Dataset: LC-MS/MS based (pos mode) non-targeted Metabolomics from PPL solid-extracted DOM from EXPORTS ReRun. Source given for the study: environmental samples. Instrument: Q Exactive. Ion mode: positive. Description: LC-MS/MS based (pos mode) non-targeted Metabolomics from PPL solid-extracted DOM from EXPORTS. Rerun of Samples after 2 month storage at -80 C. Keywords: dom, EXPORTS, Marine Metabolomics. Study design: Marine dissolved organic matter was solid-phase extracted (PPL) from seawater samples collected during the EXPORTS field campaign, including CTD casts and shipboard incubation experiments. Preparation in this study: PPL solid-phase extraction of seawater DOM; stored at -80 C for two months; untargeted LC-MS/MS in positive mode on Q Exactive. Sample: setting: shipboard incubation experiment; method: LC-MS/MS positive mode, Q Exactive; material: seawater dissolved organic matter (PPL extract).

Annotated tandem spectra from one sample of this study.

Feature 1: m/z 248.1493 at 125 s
• 69.070 : 5 (C5H9+ (loss of C6H13NO5))
• 71.050 : 27 (C4H7O+ (loss of C7H15NO4))
• 74.097 : 5 (C4H12N+ (loss of C7H10O5))
• 96.081 : 9 (C6H10N+ (loss of C5H12O5))
• 97.065 : 5 (C6H9O+ (loss of C5H13NO4))
• 100.076 : 3
• 113.060 : 7 (C6H9O2+ (loss of C5H13NO3))
• 114.092 : 100 (C6H12NO+ (loss of C5H10O4))
• 132.103 : 4 (C6H14NO2+ (loss of C5H8O3))
• 157.086 : 3
• 188.108 : 3
• 212.128 : 23 (C11H18NO3+ (loss of 2 H2O))
• 224.927 : 6
• 230.117 : 4
• 230.138 : 15
Ion C11H22NO5+, likely [M+H]+ of C11H21NO5; structure open. (p = 0.91)

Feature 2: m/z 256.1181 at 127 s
• 67.055 : 3
• 83.050 : 12 (C5H7O+ (loss of C7H11NO4))
• 100.076 : 11 (C5H10NO+ (loss of C7H8O4))
• 111.044 : 100 (C6H7O2+ (loss of C6H11NO3))
• 128.071 : 42 (C6H10NO2+ (loss of C6H8O3))
• 129.054 : 4
• 146.081 : 3 (C6H12NO3+ (loss of C6H6O2))
• 210.112 : 4
• 238.107 : 11
• 256.114 : 3
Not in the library, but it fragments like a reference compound (CC(C)C(NC(=O)CNCc1ccc(CO)o1)C(=O)O) offset by -29.0265 = -CH3N. That gives C12H17NO5 ([M+H]+). The formula is firmer than the structure.

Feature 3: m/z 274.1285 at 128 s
• 74.097 : 4
• 83.050 : 8 (C5H7O+ (loss of C7H13NO5))
• 100.076 : 16 (C5H10NO+ (loss of C7H10O5))
• 101.060 : 4 (C5H9O2+ (loss of C7H11NO4))
• 111.044 : 100 (C6H7O2+ (loss of C6H13NO4))
• 114.092 : 9 (C6H12NO+ (loss of C6H8O5))
• 115.095 : 4
• 128.071 : 57 (C6H10NO2+ (loss of C6H10O4))
• 129.055 : 10 (C6H9O3+ (loss of C6H11NO3))
• 146.082 : 6 (C6H12NO3+ (loss of C6H8O3))
• 210.113 : 3
• 228.123 : 3
• 238.107 : 13 (C12H16NO4+ (loss of 2 H2O))
• 256.119 : 5 (C12H18NO5+ (loss of H2O))
Ion C12H20NO6+, likely [M+H]+ of C12H19NO6; structure open. (p = 0.96)

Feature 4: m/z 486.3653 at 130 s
• 65.019 : 6
• 74.097 : 54 (C4H12N+)
• 75.017 : 5
• 84.081 : 10 (C5H10N+)
• 96.081 : 7 (C6H10N+)
• 114.092 : 34 (C6H12NO+)
• 130.086 : 11 (C6H12NO2+)
• 134.115 : 7
• 167.817 : 7
• 227.175 : 12 (C12H23N2O2+)
• 243.170 : 11 (C12H23N2O3+)
• 260.196 : 16
• 338.242 : 7 (C13H32N5O5+ (loss of C11H16))
• 356.254 : 7
• 373.280 : 17
• 375.260 : 7 (C17H35N4O5+ (loss of C7H13N))
• 486.365 : 100 (precursor)
Ion C24H48N5O5+, likely [M+H]+ of C24H47N5O5; structure open. (p = 0.96)

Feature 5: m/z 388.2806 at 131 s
• 58.940 : 4
• 67.961 : 6
• 69.071 : 8 (C5H9+)
• 72.932 : 6
• 74.097 : 21 (C4H12N+)
• 79.055 : 6 (C6H7+)
• 85.065 : 29 (C5H9O+)
• 96.081 : 19 (C6H10N+)
• 102.092 : 8 (C5H12NO+)
• 112.076 : 6 (C6H10NO+)
• 114.092 : 54 (C6H12NO+)
• 127.076 : 11 (C7H11O2+)
• 144.103 : 7 (C7H14NO2+)
• 159.991 : 7
• 162.112 : 39 (C7H16NO3+)
• 198.149 : 13 (C11H20NO2+ (loss of C8H18N2O3))
• 209.166 : 8 (C12H21N2O+ (loss of C7H17NO4))
• 226.144 : 7 (C12H20NO3+ (loss of C7H18N2O2))
• 227.176 : 25 (C12H23N2O2+ (loss of C7H15NO3))
• 240.160 : 14 (C13H22NO3+ (loss of C6H16N2O2))
• 243.175 : 12 (C17H23O+ (loss of C2H15N3O4))
• 257.187 : 14 (C13H25N2O3+ (loss of C6H13NO2))
• 258.170 : 69 (C13H24NO4+ (loss of C6H14N2O))
• 260.205 : 23
• 275.196 : 42
• 370.272 : 20 (C19H36N3O4+ (loss of H2O))
• 371.255 : 22 (C19H35N2O5+ (loss of NH3))
• 388.280 : 100 (precursor)
Ion C19H38N3O5+, likely [M+H]+ of C19H37N3O5; structure open. (p = 0.97)

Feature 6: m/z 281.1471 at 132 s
• 153.100 : 12 (C6H14N2NaO+ (loss of C6H8O3))
• 186.062 : 1
• 263.123 : 2
• 281.148 : 100 (precursor)
Ion C12H22N2NaO4+, likely [M+Na]+ of C12H22N2O4; structure open. (p = 0.92)

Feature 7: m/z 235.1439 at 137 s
• 57.070 : 4
• 72.938 : 3
• 96.081 : 3
• 112.076 : 6 (C6H10NO+ (loss of C7H9NO))
• 113.964 : 26
• 114.092 : 8 (C6H12NO+ (loss of C7H7NO))
• 131.974 : 18
• 146.083 : 5
• 161.096 : 4
• 175.123 : 7 (C11H15N2+ (loss of C2H4O2))
• 179.107 : 4
• 188.094 : 5
• 189.090 : 5
• 203.118 : 100 (C12H15N2O+ (loss of CH4O))
• 203.140 : 5
• 223.166 : 4
• 235.145 : 37 (precursor)
The ion is C13H19N2O2+. (p = 1.00)

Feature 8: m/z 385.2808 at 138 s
• 69.071 : 7 (C5H9+)
• 79.055 : 4
• 96.081 : 23 (C6H10N+)
• 113.108 : 7 (C6H13N2+)
• 114.092 : 100 (C6H12NO+)
• 131.118 : 5 (C6H15N2O+)
• 142.123 : 11 (C8H16NO+)
• 159.113 : 7 (C7H15N2O2+)
• 159.149 : 6 (C8H19N2O+)
• 209.165 : 21 (C12H21N2O+ (loss of C7H16N2O3))
• 226.191 : 5 (C12H24N3O+ (loss of C7H13NO3))
• 227.175 : 31 (C12H23N2O2+ (loss of C7H14N2O2))
• 228.160 : 4 (C12H22NO3+ (loss of C7H15N3O))
• 244.202 : 8 (C12H26N3O2+ (loss of C7H11NO2))
• 255.169 : 25
• 255.204 : 4
• 272.195 : 20
• 272.232 : 6
• 322.249 : 8 (C18H32N3O2+ (loss of CH5NO2))
• 339.275 : 5 (C18H35N4O2+ (loss of CH2O2))
• 340.259 : 11
• 357.286 : 9
• 367.266 : 4
• 368.253 : 12
• 385.276 : 48
Ion C19H37N4O4+, likely [M+H]+ of C19H36N4O4; structure open. Class: Carboxylic acids and derivatives. (p = 0.88)
